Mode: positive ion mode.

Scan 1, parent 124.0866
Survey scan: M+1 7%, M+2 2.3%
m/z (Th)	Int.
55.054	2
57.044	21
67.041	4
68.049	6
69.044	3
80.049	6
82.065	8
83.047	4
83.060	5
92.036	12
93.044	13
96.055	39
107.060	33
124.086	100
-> Composition C6H10N3+; not identified further. Observed at 4.3 min. Energy setting: 35.
Peaks:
  55.054 C4H7+
  57.044 C2H5N2+
  68.049 C4H6N+
  69.044 C3H5N2+
  80.049 C5H6N+
  82.065 C5H8N+
  83.060 C4H7N2+
  92.036 C5H4N2+•
  93.044 C5H5N2+
  96.055 C4H6N3+
  107.060 C6H7N2+
  124.086 C6H10N3+ precursor

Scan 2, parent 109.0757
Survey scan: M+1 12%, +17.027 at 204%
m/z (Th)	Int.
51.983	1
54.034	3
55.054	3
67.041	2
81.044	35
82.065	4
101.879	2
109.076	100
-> Composition C6H9N2+; not identified further. Observed at 4.3 min. Energy setting: 35.
Peaks:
  54.034 C3H4N+
  55.054 C4H7+
  81.044 C4H5N2+
  82.065 C5H8N+
  109.076 C6H9N2+ precursor

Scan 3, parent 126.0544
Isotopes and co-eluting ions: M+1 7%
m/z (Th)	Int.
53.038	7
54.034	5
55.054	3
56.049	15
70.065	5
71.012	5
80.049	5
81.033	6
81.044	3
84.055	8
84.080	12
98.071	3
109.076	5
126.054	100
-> Ion C6H8NO2+, likely [M+H]+ of C6H7NO2; structure open. Observed at 4.3 min. Energy setting: 35.
Peaks:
  53.038 C4H5+
  54.034 C3H4N+
  55.054 C4H7+
  56.049 C3H6N+
  70.065 C4H8N+
  71.012 C3H3O2+
  80.049 C5H6N+
  81.033 C5H5O+
  126.054 C6H8NO2+ precursor
Possible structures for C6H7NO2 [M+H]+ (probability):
  2-methyl-4H-1,4-oxazepin-5-one, CC1=CNC(=O)C=CO1 0.06
  Cc1occc(=O)c1N (in silico) 0.04
  Cc1c(N)occc1=O (in silico) 0.03
  none of these 0.87

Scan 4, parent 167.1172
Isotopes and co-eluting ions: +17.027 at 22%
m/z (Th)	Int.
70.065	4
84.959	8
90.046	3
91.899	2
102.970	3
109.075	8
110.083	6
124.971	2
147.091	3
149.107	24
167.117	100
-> Ion C9H15N2O+, likely [M+H]+ of C9H14N2O; structure open. Observed at 4.3 min. Energy setting: 35.
Peaks:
  70.065 C4H8N+
  90.046 C7H6+•
  109.075 C6H9N2+
  149.107 C9H13N2+
  167.117 C9H15N2O+ precursor

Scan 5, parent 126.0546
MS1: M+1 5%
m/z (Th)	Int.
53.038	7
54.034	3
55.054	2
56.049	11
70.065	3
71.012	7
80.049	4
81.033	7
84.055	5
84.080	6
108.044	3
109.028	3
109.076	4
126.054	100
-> Composition C6H8NO2+; not identified further. Observed at 4.4 min. Energy setting: 35.
Peaks:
  53.038 C4H5+
  54.034 C3H4N+
  55.054 C4H7+
  56.049 C3H6N+
  70.065 C4H8N+
  71.012 C3H3O2+
  80.049 C5H6N+
  81.033 C5H5O+
  108.044 C6H6NO+
  109.028 C6H5O2+
  126.054 C6H8NO2+ precursor

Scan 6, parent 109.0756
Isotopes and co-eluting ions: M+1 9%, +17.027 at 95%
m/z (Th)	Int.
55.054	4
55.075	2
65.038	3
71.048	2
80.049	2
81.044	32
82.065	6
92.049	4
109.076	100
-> Composition C6H9N2+; not identified further. Observed at 4.4 min. Energy setting: 35.
Peaks:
  55.054 C4H7+
  65.038 C5H5+
  80.049 C5H6N+
  81.044 C4H5N2+
  82.065 C5H8N+
  92.049 C6H6N+
  109.076 C6H9N2+ precursor

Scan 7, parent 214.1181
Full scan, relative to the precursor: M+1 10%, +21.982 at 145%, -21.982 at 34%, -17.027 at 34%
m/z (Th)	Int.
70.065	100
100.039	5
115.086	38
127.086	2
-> Ion C9H16N3O3+, likely [M+H]+ of C9H15N3O3; structure open. Likely class: Carboxylic acids and derivatives. Observed at 4.4 min. Energy setting: 35.
Peaks:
  70.065 C4H8N+
  100.039 C4H6NO2+
  115.086 C5H11N2O+
Possible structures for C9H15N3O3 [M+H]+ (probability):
  1-(2-acetamidoacetyl)pyrrolidine-2-carboxamide, CC(=O)NCC(=O)N1CCCC1C(N)=O 0.46
  none of these 0.54

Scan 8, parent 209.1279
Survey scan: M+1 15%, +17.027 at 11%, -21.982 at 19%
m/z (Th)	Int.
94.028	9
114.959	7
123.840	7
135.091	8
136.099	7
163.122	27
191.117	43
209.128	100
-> Composition C11H17N2O2+; not identified further. Observed at 4.4 min. Energy setting: 35.
Peaks:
  94.028 C5H4NO+
  135.091 C8H11N2+
  136.099 C8H12N2+•
  163.122 C10H15N2+
  191.117 C11H15N2O+
  209.128 C11H17N2O2+ precursor

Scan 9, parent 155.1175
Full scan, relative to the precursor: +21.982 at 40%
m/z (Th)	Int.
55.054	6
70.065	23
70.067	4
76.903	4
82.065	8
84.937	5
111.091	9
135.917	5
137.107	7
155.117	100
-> Composition C8H15N2O+; not identified further. Observed at 4.4 min. Energy setting: 35.
Peaks:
  55.054 C4H7+
  70.065 C4H8N+
  82.065 C5H8N+
  111.091 C6H11N2+
  137.107 C8H13N2+
  155.117 C8H15N2O+ precursor

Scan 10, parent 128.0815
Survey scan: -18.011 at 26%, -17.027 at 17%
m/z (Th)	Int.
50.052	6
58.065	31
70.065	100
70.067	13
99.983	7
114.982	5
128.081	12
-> Composition C5H10N3O+; not identified further. Observed at 4.4 min. Energy setting: 35.
Peaks:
  58.065 C3H8N+
  70.065 C4H8N+
  128.081 C5H10N3O+ precursor

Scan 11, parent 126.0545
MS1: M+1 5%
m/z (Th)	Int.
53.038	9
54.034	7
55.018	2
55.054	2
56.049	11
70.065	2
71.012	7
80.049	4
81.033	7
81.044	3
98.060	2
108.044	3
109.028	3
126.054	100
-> Composition C6H8NO2+; not identified further. Observed at 4.4 min. Energy setting: 35.
Peaks:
  53.038 C4H5+
  54.034 C3H4N+
  55.018 C3H3O+
  55.054 C4H7+
  56.049 C3H6N+
  70.065 C4H8N+
  71.012 C3H3O2+
  80.049 C5H6N+
  81.033 C5H5O+
  98.060 C5H8NO+
  108.044 C6H6NO+
  109.028 C6H5O2+
  126.054 C6H8NO2+ precursor

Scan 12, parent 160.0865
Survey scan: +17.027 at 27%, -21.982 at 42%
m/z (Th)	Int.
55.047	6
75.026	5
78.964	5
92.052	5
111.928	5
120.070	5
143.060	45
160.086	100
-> Ion C9H10N3+, likely [M+H]+ of C9H9N3; structure open. Observed at 4.4 min. Energy setting: 35.
Peaks:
  143.060 C9H7N2+
  160.086 C9H10N3+ precursor
Possible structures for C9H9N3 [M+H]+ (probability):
  4-methyl-2-quinazolinamine, Cc1nc(N)nc2ccccc12 0.15
  2H-isoindole-5-carboximidamide, N=C(N)c1ccc2c[nH]cc2c1 0.06
  2H-isoindole-1-carboximidamide, N=C(N)c1[nH]cc2ccccc12 0.03
  none of these 0.76

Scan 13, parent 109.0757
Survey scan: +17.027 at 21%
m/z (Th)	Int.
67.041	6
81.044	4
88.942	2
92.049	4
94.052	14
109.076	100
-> Composition C6H9N2+; not identified further. Observed at 4.4 min. Energy setting: 35.
Peaks:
  81.044 C4H5N2+
  92.049 C6H6N+
  94.052 C5H6N2+•
  109.076 C6H9N2+ precursor

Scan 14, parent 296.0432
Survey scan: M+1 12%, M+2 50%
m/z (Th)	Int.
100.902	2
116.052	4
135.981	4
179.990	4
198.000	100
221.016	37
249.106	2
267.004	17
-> Not annotated. Observed at 4.5 min. Energy setting: 35.

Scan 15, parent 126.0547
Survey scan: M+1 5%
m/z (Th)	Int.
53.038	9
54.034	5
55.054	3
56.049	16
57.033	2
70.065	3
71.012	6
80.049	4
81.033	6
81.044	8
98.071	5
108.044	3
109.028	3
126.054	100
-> Ion C6H8NO2+, likely [M+H]+ of C6H7NO2; structure open. Observed at 4.5 min. Energy setting: 35.
Peaks:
  53.038 C4H5+
  54.034 C3H4N+
  55.054 C4H7+
  56.049 C3H6N+
  57.033 C3H5O+
  70.065 C4H8N+
  71.012 C3H3O2+
  80.049 C5H6N+
  81.033 C5H5O+
  108.044 C6H6NO+
  109.028 C6H5O2+
  126.054 C6H8NO2+ precursor
Possible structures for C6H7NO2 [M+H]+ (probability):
  2-methyl-4H-1,4-oxazepin-5-one, CC1=CNC(=O)C=CO1 0.06
  Cc1occc(=O)c1N (in silico) 0.04
  Cc1c(N)occc1=O (in silico) 0.03
  none of these 0.87

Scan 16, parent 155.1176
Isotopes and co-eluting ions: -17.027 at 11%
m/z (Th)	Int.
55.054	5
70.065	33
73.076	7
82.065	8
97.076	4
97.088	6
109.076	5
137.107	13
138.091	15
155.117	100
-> Composition C8H15N2O+; not identified further. Observed at 4.5 min. Energy setting: 35.
Peaks:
  55.054 C4H7+
  70.065 C4H8N+
  73.076 C3H9N2+
  82.065 C5H8N+
  97.076 C5H9N2+
  109.076 C6H9N2+
  137.107 C8H13N2+
  138.091 C8H12NO+
  155.117 C8H15N2O+ precursor

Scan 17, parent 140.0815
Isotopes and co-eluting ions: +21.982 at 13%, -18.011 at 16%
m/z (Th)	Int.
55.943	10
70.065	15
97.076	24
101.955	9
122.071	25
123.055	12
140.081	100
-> Ion C6H10N3O+, likely [M+H]+ of C6H9N3O; structure open. Observed at 4.5 min. Energy setting: 35.
Peaks:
  70.065 C4H8N+
  97.076 C5H9N2+
  122.071 C6H8N3+
  123.055 C6H7N2O+
  140.081 C6H10N3O+ precursor
Possible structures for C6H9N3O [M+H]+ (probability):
  4-Amino-5-hydroxymethyl-2-methylpyrimidine, Cc1ncc(CO)c(=N)[nH]1 0.18
  none of these 0.82

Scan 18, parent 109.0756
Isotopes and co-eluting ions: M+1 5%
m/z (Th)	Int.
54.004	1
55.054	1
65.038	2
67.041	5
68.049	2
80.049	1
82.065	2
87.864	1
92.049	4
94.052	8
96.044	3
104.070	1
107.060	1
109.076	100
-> Composition C6H9N2+; not identified further. Likely class: Pyridines and derivatives. Observed at 4.5 min. Energy setting: 35.
Peaks:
  55.054 C4H7+
  65.038 C5H5+
  68.049 C4H6N+
  80.049 C5H6N+
  82.065 C5H8N+
  92.049 C6H6N+
  94.052 C5H6N2+•
  109.076 C6H9N2+ precursor

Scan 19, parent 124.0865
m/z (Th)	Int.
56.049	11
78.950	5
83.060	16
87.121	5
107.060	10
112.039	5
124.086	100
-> Composition C6H10N3+; not identified further. Observed at 4.5 min. Energy setting: 35.
Peaks:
  56.049 C3H6N+
  83.060 C4H7N2+
  107.060 C6H7N2+
  124.086 C6H10N3+ precursor

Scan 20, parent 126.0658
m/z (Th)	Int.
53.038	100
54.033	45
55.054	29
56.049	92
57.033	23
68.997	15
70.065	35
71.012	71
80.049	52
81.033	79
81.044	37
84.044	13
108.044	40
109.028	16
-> Ion C5H8N3O+, likely [M+H]+ of C5H7N3O; structure open. Observed at 4.5 min. Energy setting: 35.
Peaks:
  53.038 C4H5+
  54.033 C3H4N+
  55.054 C4H7+
  56.049 C3H6N+
  57.033 C3H5O+
  70.065 C4H8N+
  81.044 C4H5N2+
  84.044 C4H6NO+

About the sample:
Organism: Homo sapiens
Instrument: Obitrap ID-X Tribrid
Time: 219 days post-mortem
Clinical group: deceased body donor
Material: tibial bone
Method: HILIC, positive ESI, metabolomics
Decomposition stage: Skeletonised
Dataset: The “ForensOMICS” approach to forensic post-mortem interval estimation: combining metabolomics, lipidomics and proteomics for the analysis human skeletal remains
